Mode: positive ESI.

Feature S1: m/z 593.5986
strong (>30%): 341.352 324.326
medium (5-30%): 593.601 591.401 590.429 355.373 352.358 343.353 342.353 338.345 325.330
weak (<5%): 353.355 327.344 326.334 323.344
Likely formula C38H76N2O2 ([M+H]+, ion C38H77N2O2+). Confidence 0.95. Observed at 8.9 min.
Peaks:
  324.326 = C21H42NO+
  341.352 = C21H45N2O+
  593.601 = C38H77N2O2+ (precursor)
Possible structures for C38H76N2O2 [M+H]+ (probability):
  0.14 CCCCCCCCCCCCCCCCC(=O)NCCCCNC(=O)CCCCCCCCCCCCCCCC (in silico)
  0.86 other

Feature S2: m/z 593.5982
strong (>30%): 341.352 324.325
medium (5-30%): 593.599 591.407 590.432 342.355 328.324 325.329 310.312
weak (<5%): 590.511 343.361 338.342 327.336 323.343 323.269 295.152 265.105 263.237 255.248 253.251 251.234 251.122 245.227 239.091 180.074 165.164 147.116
Likely formula C38H76N2O2 ([M+H]+, ion C38H77N2O2+). Likely class: Fatty Acyls. Confidence 0.96. Observed at 9.1 min.
Peaks:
  324.325 = C21H42NO+
  341.352 = C21H45N2O+
  593.599 = C38H77N2O2+ (precursor)
Possible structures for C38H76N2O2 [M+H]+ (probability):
  0.14 CCCCCCCCCCCCCCCCC(=O)NCCCCNC(=O)CCCCCCCCCCCCCCCC (in silico)
  0.86 other

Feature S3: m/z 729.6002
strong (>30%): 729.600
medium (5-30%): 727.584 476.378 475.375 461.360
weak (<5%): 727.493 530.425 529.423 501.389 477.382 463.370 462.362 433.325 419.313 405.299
Likely formula C44H82O6 ([M+Na]+, ion C44H82NaO6+). Likely class: Glycerolipids. Confidence 0.97. Observed at 9.4 min.
Peaks:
  529.423 = C32H58NaO4+
  729.600 = C44H82NaO6+ (precursor)

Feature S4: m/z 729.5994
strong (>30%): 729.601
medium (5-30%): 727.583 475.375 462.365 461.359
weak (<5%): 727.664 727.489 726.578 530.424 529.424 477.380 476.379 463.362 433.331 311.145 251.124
Likely formula C44H82O6 ([M+Na]+, ion C44H82NaO6+). Confidence 0.96. Observed at 9.4 min.
Peaks:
  251.124 = C12H20NaO4+
  433.331 = C27H45O4+
  729.601 = C44H82NaO6+ (precursor)

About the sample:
Acquired on: maXis
Preparation in this study: Chemically synthesized acyl ester mixtures; LC-MS/MS on Bruker maXis HD Q-ToF, Kinetex polar C18 column, water/acetonitrile with 0.1% formic acid gradient, positive mode.
Material: synthetic acyl ester mixture with fatty acid C12:1
Run type: standard
Method: LC-MS/MS, maXis Q-ToF, positive mode
Title: Synthetic mixtures of acyl esters
Tags: acyl esters, lipid
